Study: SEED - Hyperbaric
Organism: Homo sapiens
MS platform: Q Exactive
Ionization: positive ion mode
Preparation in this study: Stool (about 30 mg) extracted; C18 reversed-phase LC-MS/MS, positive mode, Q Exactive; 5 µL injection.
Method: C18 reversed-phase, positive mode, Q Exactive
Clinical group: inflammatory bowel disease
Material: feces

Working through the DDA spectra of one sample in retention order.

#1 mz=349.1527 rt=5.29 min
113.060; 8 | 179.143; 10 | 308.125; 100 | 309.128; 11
Unknown.

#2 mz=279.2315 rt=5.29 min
67.055; 66 (C5H7+) | 80.948; 30 | 81.070; 100 (C6H9+ (C12H22O2 lost)) | 93.070; 20 (C7H9+ (C11H22O2 lost)) | 95.086; 85 (C7H11+ (C11H20O2 lost)) | 109.101; 60 (C8H13+ (C10H18O2 lost)) | 121.101; 30 (C9H13+ (C9H18O2 lost)) | 123.117; 31 (C9H15+ (C9H16O2 lost)) | 133.101; 16 (C10H13+ (C8H18O2 lost)) | 135.117; 16 (C10H15+ (C8H16O2 lost)) | 147.117; 14 (C11H15+ (C7H16O2 lost)) | 161.133; 16 (C12H17+ (C6H14O2 lost)) | 261.221; 23 (C18H29O+ (H2O lost)) | 279.232; 49 (C18H31O2+ precursor)
The ion is C18H31O2+. Likely class: Fatty Acyls.

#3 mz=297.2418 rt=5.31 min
67.055; 52 (C5H7+) | 69.070; 25 (C5H9+) | 81.070; 94 (C6H9+) | 93.070; 22 (C7H9+) | 95.086; 100 (C7H11+) | 109.101; 69 (C8H13+ (C10H20O3 lost)) | 121.101; 29 (C9H13+ (C9H20O3 lost)) | 123.117; 25 (C9H15+ (C9H18O3 lost)) | 135.117; 28 (C10H15+ (C8H18O3 lost)) | 147.117; 22 (C11H15+ (C7H18O3 lost)) | 232.928; 42 | 250.938; 27 | 261.221; 34 (C18H29O+ (2 H2O lost)) | 279.231; 87 (C18H31O2+ (H2O lost))
The ion is C18H33O3+.

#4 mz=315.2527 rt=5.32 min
67.055; 35 (C5H7+) | 69.070; 19 (C5H9+) | 81.070; 59 (C6H9+) | 95.086; 74 (C7H11+) | 107.086; 14 (C8H11+) | 109.101; 41 (C8H13+) | 121.101; 23 (C9H13+ (C9H22O4 lost)) | 123.117; 25 (C9H15+ (C9H20O4 lost)) | 135.117; 16 (C10H15+ (C8H20O4 lost)) | 149.060; 21 | 161.132; 16 (C12H17+ (C6H18O4 lost)) | 243.211; 13 (C18H27+ (H8O4 lost)) | 261.221; 36 (C18H29O+ (3 H2O lost)) | 279.231; 100 (C18H31O2+ (2 H2O lost))
Likely formula C18H34O4 ([M+H]+, ion C18H35O4+).
Chance of each structure for C18H34O4 [M+H]+: 18-hydroxy-(9,10)-epoxy-octadecanoate, O=C(O)CCCCCCCC1OC1CCCCCCCCO 10% | not listed 90%

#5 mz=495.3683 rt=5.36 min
81.070; 22 (C6H9+) | 93.070; 7 (C7H9+) | 95.086; 18 (C7H11+) | 107.086; 9 (C8H11+) | 109.101; 21 (C8H13+) | 119.086; 7 (C9H11+) | 121.101; 5 (C9H13+) | 135.117; 8 (C10H15+) | 139.111; 14 (C9H15O+) | 159.118; 5 (C12H15+) | 165.091; 100 (C10H13O2+) | 205.122; 23 (C13H17O2+) | 437.264; 7 | 441.337; 9 (C29H45O3+ (3 H2O lost))
Likely formula C29H50O6 ([M+H]+, ion C29H51O6+). Likely class: Prenol lipids.

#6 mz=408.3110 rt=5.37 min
145.101; 38 (C11H13+) | 149.133; 17 (C11H17+) | 201.164; 8 (C15H21+) | 213.164; 8 (C16H21+ (C8H21NO4 lost)) | 215.180; 11 (C16H23+ (C8H19NO4 lost)) | 309.257; 100 (C23H33+ (CH9NO4 lost)) | 310.261; 13 | 319.242; 8 | 337.252; 26 (C24H33O+ (H9NO3 lost)) | 355.264; 74 (C24H35O2+ (2 H2O + NH3 lost)) | 356.267; 11 | 373.274; 69 (C24H37O3+ (H2O + NH3 lost)) | 374.278; 9 | 391.285; 17 (C24H39O4+ (NH3 lost))
Formula C24H38O4, ion [M+NH4]+. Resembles 12-Ketolithocholic acid (C12CCC3CC(O)CCC3(C)C1CC(=O)C1(C)C(C(C)CCC(=O)O)CCC21) but not peak for peak; possibly an isomer. (Steroids and steroid derivatives)

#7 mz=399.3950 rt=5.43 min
71.086; 6 (C5H11+) | 83.086; 7 (C6H11+) | 100.112; 68 (C6H14N+) | 111.044; 7 (C6H7O2+) | 117.139; 10 (C6H17N2+) | 129.054; 7 | 147.066; 5 | 262.921; 6 | 268.264; 23 (C17H34NO+ (C7H17NO lost)) | 269.264; 6 | 361.255; 6 | 381.385; 100 (C24H49N2O+ (H2O lost)) | 382.387; 15 | 399.395; 58 (C24H51N2O2+ precursor)
Likely formula C24H50N2O2 ([M+H]+, ion C24H51N2O2+). Likely class: Fatty Acyls.
Chance of each structure for C24H50N2O2 [M+H]+: N-(6-aminohexyl)-12-hydroxyoctadecanamide, CCCCCCC(O)CCCCCCCCCCC(=O)NCCCCCCN 30% | CCCCCCCCCCCCCCCC(O)CC(=O)NCCCCCCN (in silico) 4% | CCCCCCCCC(O)CCCCCCCCC(=O)NCCCCCCN (in silico) 3% | not listed 63%

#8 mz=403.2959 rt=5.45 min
67.055; 29 (C5H7+) | 72.081; 13 (C4H10N+) | 81.070; 32 (C6H9+) | 114.091; 84 (C6H12NO+) | 131.118; 46 (C6H15N2O+) | 147.080; 40 (C10H11O+) | 151.076; 20 (C9H11O2+) | 163.075; 32 (C10H11O2+) | 175.076; 36 (C11H11O2+) | 185.097; 11 (C13H13O+) | 245.189; 27 (C17H25O+ (C7H14N2O2 lost)) | 273.185; 32 (C18H25O2+ (C6H14N2O lost)) | 344.258; 25 (C22H34NO2+ (C2H5NO lost)) | 403.294; 100 (C24H39N2O3+ precursor)
Tentative composition C24H39N2O3+.

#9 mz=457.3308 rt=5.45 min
107.086; 8 (C8H11+) | 119.086; 100 (C9H11+) | 133.065; 4 (C9H9O+) | 135.081; 31 (C9H11O+) | 165.091; 8 (C10H13O2+)
Tentative composition C29H45O4+.

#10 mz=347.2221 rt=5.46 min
80.948; 24 | 81.070; 8 (C6H9+) | 90.977; 13 | 93.070; 8 (C7H9+) | 113.060; 20 (C6H9O2+) | 165.091; 100 (C10H13O2+ (C11H18O2 lost)) | 177.091; 8 (C11H13O2+ (C10H18O2 lost)) | 177.128; 8 (C12H17O+ (C9H14O3 lost)) | 199.112; 8 (C14H15O+ (C7H16O3 lost)) | 203.107; 57 (C13H15O2+ (C8H16O2 lost)) | 205.122; 9 (C13H17O2+ (C8H14O2 lost)) | 311.201; 17 (C21H27O2+ (2 H2O lost)) | 329.212; 33 (C21H29O3+ (H2O lost)) | 347.221; 22 (C21H31O4+ precursor)
Likely formula C21H30O4 ([M+H]+, ion C21H31O4+).
Chance of each structure for C21H30O4 [M+H]+: Cc1c(C)c2c(c(C)c1O)C=CC(C)(CCCC(C)CCC(=O)O)O2 (in silico) 13% | not listed 87%

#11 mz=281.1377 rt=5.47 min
57.034; 12 (C3H5O+) | 61.029; 8 (C2H5O2+) | 69.034; 41 (C4H5O+) | 81.034; 4 (C5H5O+) | 83.049; 13 (C5H7O+ (C10H14O4 lost)) | 85.029; 12 (C4H5O2+ (C11H16O3 lost)) | 91.039; 7 (C3H7O3+ (C12H14O2 lost)) | 107.086; 54 (C8H11+ (C7H10O5 lost)) | 111.044; 10 (C6H7O2+ (C9H14O3 lost)) | 119.086; 8 (C9H11+ (C6H10O5 lost)) | 129.055; 10 (C6H9O3+ (C9H12O2 lost)) | 135.081; 100 (C9H11O+ (C6H10O4 lost)) | 136.084; 6 | 147.065; 7 (C6H11O4+ (C9H10O lost))
The ion is C15H21O5+.
Chance of each structure for C15H22O6 [M+H-H2O]+: Cc1ccc(C2OC(CO)C(O)C(C(O)CO)O2)cc1C 27% | Cc1ccc(C2OCC(O)C(C(O)C(O)CO)O2)cc1C 9% | Cc1ccc(C2OCC(O)C(C(O)C(O)CO)O2)c(C)c1 7% | not listed 57%

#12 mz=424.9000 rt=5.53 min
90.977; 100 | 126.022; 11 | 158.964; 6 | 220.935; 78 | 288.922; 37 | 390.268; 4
Unassigned.

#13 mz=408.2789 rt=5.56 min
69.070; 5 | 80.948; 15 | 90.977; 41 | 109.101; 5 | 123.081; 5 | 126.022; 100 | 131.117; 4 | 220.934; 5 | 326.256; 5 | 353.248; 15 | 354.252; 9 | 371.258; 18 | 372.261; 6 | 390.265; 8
No annotation.

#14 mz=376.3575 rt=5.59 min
58.066; 10 (C3H8N+) | 90.977; 2 | 91.054; 42 (C7H7+) | 156.138; 2 | 185.934; 1 | 203.955; 2 | 218.234; 1 | 222.797; 2 | 226.781; 1 | 284.294; 22 (C18H38NO+ (C7H8 lost)) | 285.297; 1 | 376.358; 100 (C25H46NO+ precursor)
Likely formula C25H46NO ([M]+, ion C25H46NO+). Likely class: Benzene and substituted derivatives.
Chance of each structure for C25H46NO [M]+: C[N+](C)(CCCCCCCCCCCCCCCCO)Cc1ccccc1 (in silico) 18% | not listed 82%

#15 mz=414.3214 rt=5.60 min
60.081; 14 (C3H10N+) | 69.070; 15 (C5H9+) | 81.070; 26 (C6H9+) | 83.086; 13 (C6H11+) | 85.029; 18 (C4H5O2+) | 95.086; 54 (C7H11+) | 97.101; 20 (C7H13+) | 109.101; 36 (C8H13+) | 111.117; 17 (C8H15+) | 119.086; 17 (C9H11+) | 123.117; 19 (C9H15+) | 193.195; 16 (C14H25+) | 211.206; 20 (C14H27O+) | 414.322; 100 (C23H44NO5+ precursor)
The ion is C23H44NO5+.

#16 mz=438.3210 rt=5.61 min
60.081; 14 (C3H10N+) | 67.055; 12 (C5H7+) | 71.049; 9 (C4H7O+) | 81.070; 15 (C6H9+) | 85.029; 13 (C4H5O2+) | 93.070; 11 (C7H9+) | 95.086; 22 (C7H11+) | 109.101; 9 (C8H13+) | 119.086; 11 (C9H11+) | 121.101; 8 (C9H13+) | 133.101; 9 (C10H13+) | 161.133; 9 (C12H17+) | 217.196; 11 (C16H25+) | 438.322; 100 (C25H44NO5+ precursor)
Fragments are those of a acylcarnitine. Mass fits CAR 18:3;O, C25H43NO5, as [M+H]+.

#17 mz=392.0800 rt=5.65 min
57.070; 9 (C4H9+) | 71.086; 10 (C5H11+) | 90.977; 14 | 91.054; 14 (C7H7+) | 100.039; 76 (C4H6NO2+) | 101.024; 11 (C4H5O3+) | 118.050; 39 (C4H8NO3+) | 129.070; 35 (C10H9+) | 149.023; 85 (C8H5O3+) | 150.027; 9 | 158.977; 100 (C7H5Cl2+) | 167.034; 9 | 275.039; 66 (C16H13Cl2+ (C4H7NO3 lost)) | 282.904; 4
Likely formula C20H19Cl2NO3 ([M+H]+, ion C20H20Cl2NO3+). Likely class: Benzene and substituted derivatives.
Chance of each structure for C20H19Cl2NO3 [M+H]+: O=C(O)CCC(=O)NC1CCC(c2ccc(Cl)c(Cl)c2)c2ccccc21 (in silico) 21% | not listed 79%

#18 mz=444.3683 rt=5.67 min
60.081; 10 (C3H10N+) | 85.029; 100 (C4H5O2+) | 165.092; 30 (C10H13O2+) | 166.094; 4 | 444.369; 55 (C25H50NO5+ precursor)
Fragments are those of a acylcarnitine. Mass fits CAR 18:0;O, C25H49NO5, as [M+H]+. Only the carbons, unsaturation and extra oxygens of the chain are known.

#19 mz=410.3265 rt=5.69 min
81.070; 7 (C6H9+) | 95.086; 8 (C7H11+) | 121.101; 6 (C9H13+) | 135.117; 9 (C10H15+) | 149.133; 7 (C11H17+) | 161.133; 6 (C12H17+) | 175.148; 7 (C13H19+) | 195.138; 7 (C12H19O2+) | 215.180; 11 (C16H23+ (C8H21NO4 lost)) | 221.154; 7 (C14H21O2+ (C10H23NO2 lost)) | 321.257; 7 (C24H33+ (H11NO4 lost)) | 339.269; 13 (C24H35O+ (H9NO3 lost)) | 357.279; 100 (C24H37O2+ (2 H2O + NH3 lost)) | 358.282; 13
Deoxycholic acid, C24H40O4, [M+NH4]+, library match (level 2). SMILES C1(O)CCC2(C)C(CCC3C2CC(O)C2(C)C(C(C)CCC(=O)O)CCC32)C1 Alternative with the same formula: ChenoDeoxyCholic acid (CC(CCC(=O)O)C1CCC2C3C(O)CC4CC(O)CCC4(C)C3CCC12C).

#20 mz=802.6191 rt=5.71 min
135.117; 4 | 195.138; 4 | 215.179; 5 (C16H23+) | 221.154; 4 | 243.211; 3 | 321.257; 4 | 339.269; 12 (C24H35O+) | 357.279; 100 (C24H37O2+) | 358.283; 13 | 375.289; 6 (C24H39O3+) | 410.326; 4 (C24H44NO4+)
The ion is C48H84NO8+. Another ion of the same compound would help confirm this.

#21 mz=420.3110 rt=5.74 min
80.948; 10 | 81.070; 8 (C6H9+) | 89.985; 5 | 90.977; 46 | 158.965; 8 | 213.164; 7 (C16H21+) | 337.252; 38 (C24H33O+ (CH9NO3 lost)) | 355.264; 100 (C24H35O2+ (CH7NO2 lost)) | 373.274; 34 (C24H37O3+ (CH5NO lost))
The ion is C25H42NO4+.

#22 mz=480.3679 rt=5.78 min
95.086; 6 (C7H11+) | 107.086; 6 (C8H11+) | 109.101; 5 (C8H13+) | 133.101; 6 (C10H13+) | 145.101; 9 (C11H13+) | 147.117; 6 (C11H15+) | 159.118; 9 (C12H15+) | 201.164; 5 (C15H21+) | 213.164; 11 (C16H21+) | 255.210; 5 (C19H27+) | 379.300; 5 (C27H39O+ (CH11NO4 lost)) | 397.311; 100 (C27H41O2+ (CH9NO3 lost)) | 398.313; 13 | 415.321; 24 (C27H43O3+ (CH7NO2 lost))
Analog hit: trihydroxycholestanoic acid | CC(CCCC(C)C1CCC2C3C(O)CC4CC(O)CCC4(C)C3CC(O)C12C)C(=O)O | [M+NH4]+ | delta +12.0000 | +C. Formula C28H46O5, [M+NH4]+. Treat the relationship as a lead only.

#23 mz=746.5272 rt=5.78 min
59.050; 93 (C3H7O+) | 103.075; 19 (C5H11O2+) | 117.091; 12 (C6H13O2+) | 131.070; 100 (C6H11O3+) | 175.132; 4
Likely formula C36H72O14 ([M+NH4]+, ion C36H76NO14+). Likely class: Organooxygen compounds.
Chance of each structure for C36H72O14 [M+NH4]+: CC(O)COC(C)COC(C)COC(C)COC(C)COC(C)COC(C)COC(C)COC(C)COC(C)COC(C)COCCC(=O)O 16% | not listed 84%

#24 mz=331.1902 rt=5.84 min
69.070; 4 | 95.086; 7 | 149.060; 24 (C9H9O2+ (C11H18O2 lost)) | 191.107; 20 (C12H15O2+ (C8H12O2 lost)) | 197.097; 7 (C14H13O+ (C6H14O3 lost)) | 205.123; 6 (C13H17O2+ (C7H10O2 lost)) | 215.107; 34 (C14H15O2+ (C6H12O2 lost)) | 225.128; 15 (C16H17O+ (C4H10O3 lost)) | 243.138; 20 (C16H19O2+ (C4H8O2 lost)) | 244.142; 5 | 267.175; 51 (C19H23O+ (CH2O2 + H2O lost)) | 285.185; 100 (C19H25O2+ (CH2O2 lost)) | 289.142; 5 | 331.191; 24 (C20H27O4+ precursor)
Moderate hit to carnosol, CC(C)c1cc2c(c(O)c1O)C13CCCC(C)(C)C1CC2OC3=O; C20H26O4 as [M+H]+. The formula is firmer than the structure. (Lipids and lipid-like molecules > Prenol lipids)

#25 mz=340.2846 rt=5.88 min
57.070; 5 (C4H9+) | 62.060; 100 (C2H8NO+) | 71.086; 9 (C5H11+) | 80.948; 8 | 81.070; 7 (C6H9+) | 85.101; 4 (C6H13+) | 90.977; 19 | 92.044; 5 | 95.086; 5 (C7H11+) | 99.081; 6 (C6H11O+) | 147.117; 6 (C11H15+ (C9H23NO3 lost)) | 202.767; 4 | 250.962; 4 | 322.274; 71 (C20H36NO2+ (H2O lost))
Likely formula C20H37NO3 ([M+H]+, ion C20H38NO3+).

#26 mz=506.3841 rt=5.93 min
86.097; 57 (C5H12N+) | 90.977; 10 | 109.101; 7 (C8H13+) | 132.102; 100 (C6H14NO2+) | 135.117; 7 (C10H15+) | 149.132; 6 (C11H17+) | 159.117; 6 (C12H15+) | 211.147; 8 | 215.180; 9 (C16H23+) | 321.257; 19 | 339.269; 26 | 443.382; 7 | 470.364; 84 (C30H48NO3+ (2 H2O lost)) | 488.374; 7 (C30H50NO4+ (H2O lost))
Likely formula C30H51NO5 ([M+H]+, ion C30H52NO5+). Likely class: Steroids and steroid derivatives.
Chance of each structure for C30H51NO5 [M+H]+: leucinodeoxycholic acid, CC(C)CC(NC(=O)CCC(C)C1CCC2C3CCC4CC(O)CCC4(C)C3CC(O)C12C)C(=O)O 49% | Ile-DCA, CCC(C)C(NC(=O)CCC(C)C1CCC2C3CCC4CC(O)CCC4(C)C3CC(O)C12C)C(=O)O 11% | Leucine conjugated chenodeoxycholic acid, CC(C)CC(NC(=O)CCC(C)C1CCC2C3C(O)CC4CC(O)CCC4(C)C3CCC12C)C(=O)O 3% | not listed 37%

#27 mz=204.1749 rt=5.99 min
86.097; 5 (C5H12N+ (C9H10 lost)) | 106.065; 100 (C7H8N+ (C7H14 lost)) | 113.964; 22 | 131.974; 11 | 204.175; 28 (C14H22N+ precursor)
The ion is C14H22N+.

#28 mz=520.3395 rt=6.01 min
60.081; 6 (C3H10N+) | 86.097; 21 (C5H12N+) | 104.107; 91 (C5H14NO+) | 125.000; 7 (C2H6O4P+) | 184.074; 100 (C5H15NO4P+) | 502.330; 4 (C26H49NO6P+ (H2O lost)) | 520.340; 9 (C26H51NO7P+ precursor)
Lipid: LPC 18:2 (C26H50NO7P, [M+H]+).

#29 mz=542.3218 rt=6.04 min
86.097; 16 (C5H12N+) | 89.060; 10 | 104.107; 100 (C5H14NO+) | 133.087; 4 | 142.939; 3 | 146.982; 14 (C2H5NaO4P+) | 337.274; 4 | 483.248; 36 (C23H41NaO7P+ (C3H9N lost)) | 484.253; 4 | 542.322; 9 (C26H50NNaO7P+ precursor)
Likely formula C26H50NO7P ([M+Na]+, ion C26H50NNaO7P+). Likely class: Glycerophospholipids.

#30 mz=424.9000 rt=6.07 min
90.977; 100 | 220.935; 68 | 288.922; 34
Unassigned.

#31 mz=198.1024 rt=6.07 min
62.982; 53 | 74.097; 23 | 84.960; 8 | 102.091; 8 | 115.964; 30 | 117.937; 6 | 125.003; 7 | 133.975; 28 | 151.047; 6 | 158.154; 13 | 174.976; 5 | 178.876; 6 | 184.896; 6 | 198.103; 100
No confident match or formula.

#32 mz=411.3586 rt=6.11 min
72.081; 4 | 77.971; 4 | 84.081; 100 (C5H10N+) | 90.977; 18 | 99.091; 3 | 129.102; 79 (C6H13N2O+) | 129.988; 4 | 130.086; 41 (C6H12NO2+) | 140.068; 8 | 147.113; 18 (C6H15N2O2+) | 167.097; 3 | 343.226; 12 | 371.165; 5 | 411.359; 64 (C24H47N2O3+ precursor)
Likely formula C24H46N2O3 ([M+H]+, ion C24H47N2O3+). Likely class: Carboxylic acids and derivatives.

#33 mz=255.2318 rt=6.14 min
55.055; 42 (C4H7+) | 57.070; 95 (C4H9+ (C12H22O2 lost)) | 69.070; 100 (C5H9+ (C11H22O2 lost)) | 71.086; 70 (C5H11+ (C11H20O2 lost)) | 81.070; 67 (C6H9+ (C10H22O2 lost)) | 83.086; 93 (C6H11+ (C10H20O2 lost)) | 85.101; 42 (C6H13+ (C10H18O2 lost)) | 95.086; 67 (C7H11+ (C9H20O2 lost)) | 97.101; 74 (C7H13+ (C9H18O2 lost)) | 107.086; 40 (C8H11+ (C8H20O2 lost)) | 121.101; 64 (C9H13+ (C7H18O2 lost)) | 135.117; 75 (C10H15+ (C6H16O2 lost)) | 149.133; 60 | 219.211; 73 (C16H27+ (2 H2O lost))
The ion is C16H31O2+. Likely class: Fatty Acyls.
